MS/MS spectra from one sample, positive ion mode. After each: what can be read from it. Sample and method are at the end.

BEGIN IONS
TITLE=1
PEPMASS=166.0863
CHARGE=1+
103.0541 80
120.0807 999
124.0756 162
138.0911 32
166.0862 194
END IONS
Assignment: Neutral formula C9H11NO2 ([M+H]+); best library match Phenylalanine, SMILES NC(Cc1ccccc1)C(=O)O. Observed at 187 s.
Annotated peaks: 166.0862 C9H12NO2+ (precursor); 120.0807 C8H10N+ loss of CH2O2; 103.0541 C8H7+ loss of CH5NO2

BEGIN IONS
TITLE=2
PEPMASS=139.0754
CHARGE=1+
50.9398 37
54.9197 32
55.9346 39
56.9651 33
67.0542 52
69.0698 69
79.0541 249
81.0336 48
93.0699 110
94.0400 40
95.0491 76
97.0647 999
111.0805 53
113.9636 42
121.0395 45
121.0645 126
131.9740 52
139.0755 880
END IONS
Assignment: Ion formula C8H11O2+; adduct and structure open. Observed at 192 s.
Annotated peaks: 139.0755 C8H11O2+ (precursor); 121.0645 C8H9O+ loss of H2O; 111.0805 C7H11O+ loss of CO; 97.0647 C6H9O+ loss of C2H2O; 95.0491 C6H7O+ loss of C2H4O; 93.0699 C7H9+ loss of CH2O2; 81.0336 C5H5O+ loss of C3H6O; 79.0541 C6H7+ loss of C2H4O2; 69.0698 C5H9+ loss of C3H2O2; 67.0542 C5H7+ loss of C3H4O2

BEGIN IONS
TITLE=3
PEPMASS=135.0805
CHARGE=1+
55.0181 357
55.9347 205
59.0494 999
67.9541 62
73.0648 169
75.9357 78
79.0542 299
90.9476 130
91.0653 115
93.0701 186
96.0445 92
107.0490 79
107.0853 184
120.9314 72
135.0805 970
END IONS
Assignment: Ion formula C9H11O+; adduct and structure open. Observed at 193 s.
Candidates for C9H10O [M+H]+, with the chance of each: 0.07 Indanol, OC1CCc2ccccc21; 0.05 Cinnamic alcohol, OCC=Cc1ccccc1; 0.04 5-INDANOL, Oc1ccc2c(c1)CCC2; 0.04 8-methylidenebicyclo[3.2.1]octa-3,6-dien-2-ol, C=C1C2C=CC(O)C1C=C2; 0.80 not listed
Annotated peaks: 135.0805 C9H11O+ (precursor); 107.0853 C8H11+ loss of CO; 107.0490 C7H7O+ loss of C2H4; 93.0701 C7H9+ loss of C2H2O; 79.0542 C6H7+ loss of C3H4O; 59.0494 C3H7O+ loss of C6H4; 55.0181 C3H3O+ loss of C6H8

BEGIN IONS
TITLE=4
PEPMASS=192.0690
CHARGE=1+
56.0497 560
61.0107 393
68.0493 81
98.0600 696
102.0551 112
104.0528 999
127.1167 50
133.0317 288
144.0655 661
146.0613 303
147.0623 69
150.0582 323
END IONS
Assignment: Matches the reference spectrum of N-acetyl-dl-methionine. Formula C7H13NO3S, ion [M+H]+, structure CSCCC(N=C(C)O)C(=O)O. Ambiguous: CCCC(=O)NC(CS)C(=O)O fits too. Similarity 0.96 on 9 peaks. Observed at 193 s.
Annotated peaks: 150.0582 C5H12NO2S+ loss of C2H2O; 144.0655 C6H10NO3+ loss of CH4S; 133.0317 C5H9O2S+ loss of C2H5NO; 104.0528 C4H10NS+ loss of C3H4O3; 102.0551 C4H8NO2+ loss of C3H6OS; 98.0600 C5H8NO+ loss of C2H6O2S; 61.0107 C2H5S+; 56.0497 C3H6N+

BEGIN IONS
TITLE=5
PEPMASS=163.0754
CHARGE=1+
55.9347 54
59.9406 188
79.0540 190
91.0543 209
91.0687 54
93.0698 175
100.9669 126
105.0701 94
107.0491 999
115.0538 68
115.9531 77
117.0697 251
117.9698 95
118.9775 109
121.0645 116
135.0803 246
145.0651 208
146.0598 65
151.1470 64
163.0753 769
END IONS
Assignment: Ion formula C10H11O2+; adduct and structure open. Observed at 193 s.
Annotated peaks: 163.0753 C10H11O2+ (precursor); 145.0651 C10H9O+ loss of H2O; 135.0803 C9H11O+ loss of CO; 121.0645 C8H9O+ loss of C2H2O; 117.0697 C9H9+ loss of CH2O2; 115.0538 C9H7+ loss of CH4O2; 107.0491 C7H7O+ loss of C3H4O; 105.0701 C8H9+ loss of C2H2O2; 93.0698 C7H9+ loss of C3H2O2; 91.0543 C7H7+ loss of C3H4O2; 79.0540 C6H7+ loss of C4H4O2

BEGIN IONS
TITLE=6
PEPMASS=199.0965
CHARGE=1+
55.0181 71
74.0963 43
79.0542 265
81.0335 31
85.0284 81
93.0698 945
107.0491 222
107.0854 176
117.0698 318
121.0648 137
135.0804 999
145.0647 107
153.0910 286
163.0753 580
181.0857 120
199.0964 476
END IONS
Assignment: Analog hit: Alyxialactone | CC1C(O)CC2C(CO)C(=O)OCC12 | [M+H]+ | delta -2.0157 | -H2. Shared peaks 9, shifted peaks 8. That gives C10H14O4 ([M+H]+). The scaffold is a hypothesis. Observed at 194 s.
Annotated peaks: 199.0964 C10H15O4+ (precursor); 181.0857 C10H13O3+ loss of H2O; 163.0753 C10H11O2+ loss of 2 H2O; 153.0910 C9H13O2+ loss of CH2O2; 145.0647 C10H9O+ loss of 3 H2O; 135.0804 C9H11O+ loss of CH2O2 + H2O; 121.0648 C8H9O+ loss of C2H6O3; 117.0698 C9H9+ loss of CH6O4; 107.0854 C8H11+ loss of C2H4O4; 107.0491 C7H7O+ loss of C3H8O3; 93.0698 C7H9+; 79.0542 C6H7+

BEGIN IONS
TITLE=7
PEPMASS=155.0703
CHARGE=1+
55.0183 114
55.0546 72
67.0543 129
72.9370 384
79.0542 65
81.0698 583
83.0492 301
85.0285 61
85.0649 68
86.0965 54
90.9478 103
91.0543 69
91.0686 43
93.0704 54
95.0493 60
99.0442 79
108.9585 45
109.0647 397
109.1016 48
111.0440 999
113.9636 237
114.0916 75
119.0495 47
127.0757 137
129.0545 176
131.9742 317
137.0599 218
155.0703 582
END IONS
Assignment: Ion formula C8H11O3+; adduct and structure open. Observed at 195 s.
Annotated peaks: 155.0703 C8H11O3+ (precursor); 137.0599 C8H9O2+ loss of H2O; 129.0545 C6H9O3+ loss of C2H2; 127.0757 C7H11O2+ loss of CO; 119.0495 C8H7O+ loss of 2 H2O; 111.0440 C6H7O2+ loss of C2H4O; 109.0647 C7H9O+ loss of CH2O2; 99.0442 C5H7O2+ loss of C3H4O; 95.0493 C6H7O+ loss of C2H4O2; 93.0704 C7H9+ loss of CH2O3; 91.0543 C7H7+ loss of CH2O2 + H2O; 85.0649 C5H9O+ loss of C3H2O2; 85.0285 C4H5O2+ loss of C4H6O; 83.0492 C5H7O+ loss of C3H4O2; 81.0698 C6H9+ loss of C2H2O3; 79.0542 C6H7+ loss of C2H4O3; 67.0543 C5H7+ loss of C3H4O3; 55.0546 C4H7+; 55.0183 C3H3O+

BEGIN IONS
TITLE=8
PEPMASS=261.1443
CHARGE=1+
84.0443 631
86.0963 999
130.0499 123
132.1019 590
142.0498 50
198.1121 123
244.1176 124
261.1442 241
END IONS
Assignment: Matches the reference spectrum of gamma-Glutamylleucine. Formula C11H20N2O5, ion [M+H]+, structure CC(C)CC(N=C(O)CCC(N)C(=O)O)C(=O)O. Regioisomers cannot be ruled out by MS2. Observed at 196 s.
Annotated peaks: 261.1442 C11H21N2O5+ (precursor); 244.1176 C11H18NO5+ loss of NH3; 198.1121 C10H16NO3+ loss of CH5NO2; 142.0498 C6H8NO3+; 132.1019 C6H14NO2+; 130.0499 C5H8NO3+; 86.0963 C5H12N+; 84.0443 C4H6NO+

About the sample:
Organism or sample type: Mus musculus
Instrument: Q Exactive
Extract: 70% methanol
Material: blood serum
Project: BAAT knockout mouse metabolome
